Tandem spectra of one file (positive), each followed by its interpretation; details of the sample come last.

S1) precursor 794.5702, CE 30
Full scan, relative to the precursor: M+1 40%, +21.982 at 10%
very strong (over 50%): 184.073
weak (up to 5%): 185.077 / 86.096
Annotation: Composition C45H81NO8P+; not identified further. Retention 549 s.
Fragment ions: 184.073 C5H15NO4P+

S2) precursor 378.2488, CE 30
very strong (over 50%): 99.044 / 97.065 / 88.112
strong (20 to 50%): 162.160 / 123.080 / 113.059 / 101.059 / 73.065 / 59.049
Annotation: Composition C18H36NO7+; not identified further. Retention 549 s.
Fragment ions: 59.049 C3H7O+ | 73.065 C4H9O+ | 88.112 C5H14N+ | 97.065 C6H9O+ | 99.044 C5H7O2+ | 101.059 C5H9O2+ | 113.059 C6H9O2+ | 123.080 C8H11O+

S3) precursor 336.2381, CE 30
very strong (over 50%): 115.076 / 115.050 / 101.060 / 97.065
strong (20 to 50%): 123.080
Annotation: Composition C16H34NO6+; not identified further. Retention 550 s.
Fragment ions: 97.065 C6H9O+ | 101.060 C5H9O2+ | 115.076 C6H11O2+ | 123.080 C8H11O+

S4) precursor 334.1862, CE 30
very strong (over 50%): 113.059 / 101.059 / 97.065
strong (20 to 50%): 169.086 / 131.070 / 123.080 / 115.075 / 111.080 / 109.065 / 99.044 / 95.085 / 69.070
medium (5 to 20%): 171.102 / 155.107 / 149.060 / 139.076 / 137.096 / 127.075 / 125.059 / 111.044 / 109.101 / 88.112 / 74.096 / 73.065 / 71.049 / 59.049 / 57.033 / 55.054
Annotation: Likely formula C15H24O7 ([M+NH4]+, ion C15H28NO7+). Retention 550 s.
Fragment ions: 55.054 C4H7+ | 57.033 C3H5O+ | 59.049 C3H7O+ | 69.070 C5H9+ | 71.049 C4H7O+ | 73.065 C4H9O+ | 95.085 C7H11+ | 97.065 C6H9O+ | 99.044 C5H7O2+ | 101.059 C5H9O2+ | 109.065 C7H9O+ | 109.101 C8H13+ | 111.044 C6H7O2+ | 111.080 C7H11O+ | 113.059 C6H9O2+ | 115.075 C6H11O2+ | 123.080 C8H11O+ | 125.059 C7H9O2+ | 127.075 C7H11O2+ | 131.070 C6H11O3+ | 137.096 C9H13O+ | 139.076 C8H11O2+ | 149.060 C9H9O2+ | 155.107 C9H15O2+ | 169.086 C9H13O3+ | 171.102 C9H15O3+

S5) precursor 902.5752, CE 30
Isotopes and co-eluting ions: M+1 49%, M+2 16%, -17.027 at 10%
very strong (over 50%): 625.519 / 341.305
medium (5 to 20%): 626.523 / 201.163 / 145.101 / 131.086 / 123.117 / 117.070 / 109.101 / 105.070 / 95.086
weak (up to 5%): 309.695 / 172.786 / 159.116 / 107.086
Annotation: [M+NH4]+ of PI 38:5, C47H81O13P (rule-based lipid annotation). Only the total of carbons and double bonds is known. Retention 550 s.
Fragment ions: 95.086 C7H11+ | 105.070 C8H9+ | 107.086 C8H11+ | 109.101 C8H13+ | 117.070 C9H9+ | 123.117 C9H15+ | 131.086 C10H11+ | 145.101 C11H13+ | 159.116 C12H15+ | 201.163 C15H21+ | 341.305 C21H41O3+ | 625.519 C41H69O4+

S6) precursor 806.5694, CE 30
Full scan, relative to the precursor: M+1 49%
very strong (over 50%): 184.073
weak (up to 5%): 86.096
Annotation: [M+H]+ of PC 38:6, C46H80NO8P. Retention 552 s.
Fragment ions: 184.073 C5H15NO4P+

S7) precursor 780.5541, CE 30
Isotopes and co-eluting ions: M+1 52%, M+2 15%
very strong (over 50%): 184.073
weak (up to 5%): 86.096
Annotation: Fragments are those of a phosphatidylcholine. Mass fits PC 36:5, C44H78NO8P, as [M+H]+. Retention 552 s.
Fragment ions: 184.073 C5H15NO4P+

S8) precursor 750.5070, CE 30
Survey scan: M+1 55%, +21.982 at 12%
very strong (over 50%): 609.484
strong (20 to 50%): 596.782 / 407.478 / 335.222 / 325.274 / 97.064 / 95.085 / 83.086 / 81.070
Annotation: Level 3: PE 37:6 | C42H72NO8P | [M+H]+. Sum composition; the individual chains are not resolved. Retention 552 s.
Fragment ions: 81.070 C6H9+ | 83.086 C6H11+ | 95.085 C7H11+ | 97.064 C6H9O+ | 325.274 C20H37O3+ | 335.222 C20H31O4+

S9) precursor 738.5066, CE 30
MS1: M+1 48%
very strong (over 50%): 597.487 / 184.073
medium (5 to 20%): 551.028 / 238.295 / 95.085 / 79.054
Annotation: Composition C41H73NO8P+; not identified further. Retention 552 s.
Fragment ions: 79.054 C6H7+ | 95.085 C7H11+ | 184.073 C5H15NO4P+ | 597.487 C39H65O4+

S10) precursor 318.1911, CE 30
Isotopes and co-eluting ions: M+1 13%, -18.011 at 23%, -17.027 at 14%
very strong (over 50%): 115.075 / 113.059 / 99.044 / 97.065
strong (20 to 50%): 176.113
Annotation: Composition C15H28NO6+; not identified further. Retention 553 s.
Fragment ions: 97.065 C6H9O+ | 99.044 C5H7O2+ | 113.059 C6H9O2+ | 115.075 C6H11O2+

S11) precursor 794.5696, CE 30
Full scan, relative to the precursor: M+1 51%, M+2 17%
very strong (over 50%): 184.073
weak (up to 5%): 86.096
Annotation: Likely formula C45H80NO8P ([M+H]+, ion C45H81NO8P+). Retention 555 s.
Fragment ions: 184.073 C5H15NO4P+

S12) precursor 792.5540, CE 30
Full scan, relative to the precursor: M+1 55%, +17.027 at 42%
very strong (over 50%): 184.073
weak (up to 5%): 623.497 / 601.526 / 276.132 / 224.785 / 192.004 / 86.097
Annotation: Composition C45H79NO8P+; not identified further. Class: Glycerophospholipids. Retention 555 s.
Fragment ions: 86.097 C5H12N+ | 184.073 C5H15NO4P+

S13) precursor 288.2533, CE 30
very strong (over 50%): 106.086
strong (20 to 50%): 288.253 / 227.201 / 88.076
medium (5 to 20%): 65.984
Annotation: Lauryl diethanolamide, CCCCCCCCCCCC(=O)N(CCO)CCO or a close isomer (C16H33NO3, [M+H]+). Retention 557 s.
Chance of each structure for C16H33NO3 [M+H]+: Lauryl diethanolamide, CCCCCCCCCCCC(=O)N(CCO)CCO 16% | not listed 84%
Fragment ions: 88.076 C4H10NO+ | 106.086 C4H12NO2+ | 227.201 C14H27O2+ (loss of C2H7NO) | 288.253 C16H34NO3+ (precursor)

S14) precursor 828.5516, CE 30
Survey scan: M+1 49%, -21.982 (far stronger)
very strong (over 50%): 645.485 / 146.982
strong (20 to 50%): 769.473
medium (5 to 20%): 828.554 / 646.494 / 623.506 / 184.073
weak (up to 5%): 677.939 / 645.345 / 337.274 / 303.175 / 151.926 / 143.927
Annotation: Likely formula C46H80NO8P ([M+Na]+, ion C46H80NNaO8P+). Retention 557 s.
Fragment ions: 146.982 C2H5NaO4P+ | 623.506 C44H65NO+• | 828.554 C46H80NNaO8P+ (precursor)

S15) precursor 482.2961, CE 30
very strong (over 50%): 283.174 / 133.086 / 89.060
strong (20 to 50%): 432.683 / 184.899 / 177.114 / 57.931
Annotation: Composition C22H44NO10+; not identified further. Retention 557 s.
Fragment ions: 89.060 C4H9O2+ | 133.086 C6H13O3+ | 177.114 C11H15NO+• | 283.174 C12H27O7+

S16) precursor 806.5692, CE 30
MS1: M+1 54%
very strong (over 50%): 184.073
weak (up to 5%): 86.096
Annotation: [M+H]+ of PC 38:6, C46H80NO8P. Retention 558 s.
Fragment ions: 184.073 C5H15NO4P+

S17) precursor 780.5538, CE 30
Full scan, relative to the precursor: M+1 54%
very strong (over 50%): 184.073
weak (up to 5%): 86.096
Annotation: Likely formula C44H78NO8P ([M+H]+, ion C44H79NO8P+). Retention 558 s.
Fragment ions: 184.073 C5H15NO4P+

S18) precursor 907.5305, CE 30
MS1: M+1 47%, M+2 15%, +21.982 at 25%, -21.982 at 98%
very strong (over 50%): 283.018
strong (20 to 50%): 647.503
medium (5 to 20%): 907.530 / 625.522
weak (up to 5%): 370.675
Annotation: Likely formula C47H81O13P ([M+Na]+, ion C47H81NaO13P+). Retention 558 s.
Fragment ions: 283.018 C6H13NaO9P+ | 647.503 C43H67O4+ | 907.530 C47H81NaO13P+ (precursor)

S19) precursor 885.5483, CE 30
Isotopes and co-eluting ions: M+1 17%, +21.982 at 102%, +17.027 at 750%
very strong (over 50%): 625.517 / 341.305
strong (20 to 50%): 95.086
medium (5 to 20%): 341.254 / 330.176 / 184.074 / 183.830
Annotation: Likely formula C47H81O13P ([M+H]+, ion C47H82O13P+). Retention 558 s.
Fragment ions: 95.086 C7H11+ | 184.074 C9H12O4+• | 341.305 C21H41O3+

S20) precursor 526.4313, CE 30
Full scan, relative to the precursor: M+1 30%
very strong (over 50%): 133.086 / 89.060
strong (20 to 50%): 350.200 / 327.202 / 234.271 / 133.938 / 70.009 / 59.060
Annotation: Likely formula C27H56O8 ([M+NH4]+, ion C27H60NO8+). Retention 558 s.
Chance of each structure for C27H56O8 [M+NH4]+: CCCCCCCCCCCCCOCCOCCOCCOCCOCCOCCOCCO 30% | CC(C)CCCCCCCCCCOCCOCCOCCOCCOCCOCCOCCO 7% | CCCCCCCCCCCC(C)OCCOCCOCCOCCOCCOCCOCCO (in silico) 4% | not listed 59%

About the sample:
Species: Caenorhabditis elegans
Mass spectrometer: Thermo Orbitrap ID-X Tribrid
Method: positive mode lipidomics, C18
Material: whole worms (day 1 adults)
Medium: NGM plates with OP50, 51 mM NaCl
Genotype: osm-8(dr170) mutant
Time: day 1 adult
Run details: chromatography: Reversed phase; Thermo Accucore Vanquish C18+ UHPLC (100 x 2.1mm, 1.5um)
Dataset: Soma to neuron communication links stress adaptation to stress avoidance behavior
